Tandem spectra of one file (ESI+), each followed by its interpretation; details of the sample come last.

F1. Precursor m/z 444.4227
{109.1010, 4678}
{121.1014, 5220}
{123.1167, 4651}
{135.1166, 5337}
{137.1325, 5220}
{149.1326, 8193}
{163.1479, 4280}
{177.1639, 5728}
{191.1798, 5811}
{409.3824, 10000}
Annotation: The ion is C30H54NO+. RT = 993 s.
Peak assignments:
109.1010 C8H13+
137.1325 C10H17+
177.1639 C13H21+
409.3824 C30H49+ (loss of H2O + NH3)

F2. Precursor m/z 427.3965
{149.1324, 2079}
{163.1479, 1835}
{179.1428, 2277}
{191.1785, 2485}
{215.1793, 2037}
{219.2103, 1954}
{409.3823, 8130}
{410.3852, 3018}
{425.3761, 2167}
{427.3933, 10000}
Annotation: The ion is C30H51O+. RT = 1003 s.
Peak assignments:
179.1428 C12H19O+
215.1793 C16H23+
219.2103 C16H27+
409.3823 C30H49+ (loss of H2O)
427.3933 precursor
Candidates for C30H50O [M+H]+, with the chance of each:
obtusifoliol, C=C(CCC(C)C1CCC2(C)C3=C(CCC12C)C1(C)CCC(O)C(C)C1CC3)C(C)C: 0.19
cucurbitadienol, CC(C)=CCCC(C)C1CCC2(C)C3CC=C4C(CCC(O)C4(C)C)C3(C)CCC12C: 0.10
lanosterol, CC(C)=CCCC(C)C1CCC2(C)C3=C(CCC12C)C1(C)CCC(O)C(C)(C)C1CC3: 0.07
cycloartenol, CC(C)=CCCC(C)C1CCC2(C)C3CCC4C(C)(C)C(O)CCC45CC35CCC12C: 0.06
not listed: 0.58

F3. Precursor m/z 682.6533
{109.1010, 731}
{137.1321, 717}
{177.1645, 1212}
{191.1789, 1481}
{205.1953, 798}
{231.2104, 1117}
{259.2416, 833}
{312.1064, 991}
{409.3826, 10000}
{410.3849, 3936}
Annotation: Likely formula C46H80O2 ([M+NH4]+, ion C46H84NO2+). RT = 1004 s.
Peak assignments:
109.1010 C8H13+
137.1321 C10H17+
177.1645 C13H21+
205.1953 C15H25+
231.2104 C17H27+
259.2416 C19H31+
409.3826 C30H49+

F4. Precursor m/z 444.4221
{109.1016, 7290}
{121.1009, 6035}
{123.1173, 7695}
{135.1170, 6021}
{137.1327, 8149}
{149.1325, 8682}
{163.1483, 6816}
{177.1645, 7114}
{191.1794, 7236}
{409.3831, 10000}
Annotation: The ion is C30H54NO+. RT = 993 s.
Peak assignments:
109.1016 C8H13+
137.1327 C10H17+
177.1645 C13H21+
409.3831 C30H49+ (loss of H2O + NH3)

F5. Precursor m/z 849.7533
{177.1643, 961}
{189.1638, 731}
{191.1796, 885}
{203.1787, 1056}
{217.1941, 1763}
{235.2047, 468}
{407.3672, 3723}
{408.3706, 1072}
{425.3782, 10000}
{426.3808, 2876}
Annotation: Unassigned. RT = 999 s

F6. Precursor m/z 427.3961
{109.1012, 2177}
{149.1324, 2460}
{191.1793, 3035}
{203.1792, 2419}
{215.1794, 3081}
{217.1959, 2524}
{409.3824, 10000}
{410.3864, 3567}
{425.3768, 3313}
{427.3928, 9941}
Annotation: The ion is C30H51O+. RT = 1002 s.
Peak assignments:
109.1012 C8H13+
215.1794 C16H23+
217.1959 C16H25+
409.3824 C30H49+ (loss of H2O)
427.3928 precursor

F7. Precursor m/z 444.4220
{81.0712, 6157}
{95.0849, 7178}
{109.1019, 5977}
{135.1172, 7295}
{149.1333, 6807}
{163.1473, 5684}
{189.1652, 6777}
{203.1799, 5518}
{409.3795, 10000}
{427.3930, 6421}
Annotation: The ion is C30H54NO+. Class: Prenol lipids. RT = 972 s.
Peak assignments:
81.0712 C6H9+
95.0849 C7H11+
109.1019 C8H13+
189.1652 C14H21+
409.3795 C30H49+ (loss of H2O + NH3)
427.3930 C30H51O+ (loss of NH3)

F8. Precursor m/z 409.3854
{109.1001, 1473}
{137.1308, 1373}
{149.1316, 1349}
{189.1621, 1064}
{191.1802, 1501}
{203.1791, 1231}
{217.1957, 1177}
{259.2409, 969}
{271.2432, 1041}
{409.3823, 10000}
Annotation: The ion is C30H49+. RT = 978 s.
Peak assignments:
109.1001 C8H13+
137.1308 C10H17+
189.1621 C14H21+
217.1957 C16H25+
259.2409 C19H31+
271.2432 C20H31+
409.3823 precursor

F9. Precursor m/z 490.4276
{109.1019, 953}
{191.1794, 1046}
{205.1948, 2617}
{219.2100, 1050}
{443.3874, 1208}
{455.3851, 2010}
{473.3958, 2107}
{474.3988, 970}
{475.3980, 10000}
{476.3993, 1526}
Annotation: The ion is C31H56NO3+. RT = 983 s.
Peak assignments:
109.1019 C8H13+
205.1948 C15H25+
219.2100 C16H27+
443.3874 C30H51O2+ (loss of CH5NO)
455.3851 C31H51O2+ (loss of H2O + NH3)
473.3958 C31H53O3+ (loss of NH3)

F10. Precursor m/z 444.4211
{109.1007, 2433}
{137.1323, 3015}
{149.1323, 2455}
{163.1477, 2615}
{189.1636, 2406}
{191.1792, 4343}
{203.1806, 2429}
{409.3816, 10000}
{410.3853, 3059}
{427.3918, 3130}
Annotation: The ion is C30H54NO+. RT = 978 s.
Peak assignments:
109.1007 C8H13+
137.1323 C10H17+
189.1636 C14H21+
409.3816 C30H49+ (loss of H2O + NH3)
427.3918 C30H51O+ (loss of NH3)

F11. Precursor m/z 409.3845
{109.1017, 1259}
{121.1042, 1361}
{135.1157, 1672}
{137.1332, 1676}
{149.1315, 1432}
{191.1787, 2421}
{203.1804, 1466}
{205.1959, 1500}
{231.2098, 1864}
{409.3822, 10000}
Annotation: The ion is C30H49+. RT = 975 s.
Peak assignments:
109.1017 C8H13+
137.1332 C10H17+
205.1959 C15H25+
231.2098 C17H27+
409.3822 precursor

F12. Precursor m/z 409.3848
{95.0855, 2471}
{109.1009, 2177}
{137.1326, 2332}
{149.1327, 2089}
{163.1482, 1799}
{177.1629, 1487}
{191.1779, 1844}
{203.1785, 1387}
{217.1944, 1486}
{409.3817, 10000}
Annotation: The ion is C30H49+. RT = 985 s.
Peak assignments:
95.0855 C7H11+
109.1009 C8H13+
137.1326 C10H17+
177.1629 C13H21+
217.1944 C16H25+
409.3817 precursor

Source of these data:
Species: Euphorbia platyclada
Instrument: Maxis II q-TOF
Preparation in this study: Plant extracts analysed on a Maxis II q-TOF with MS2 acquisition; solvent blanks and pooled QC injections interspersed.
Sample metadata: material: stem
Project: Various plant parts
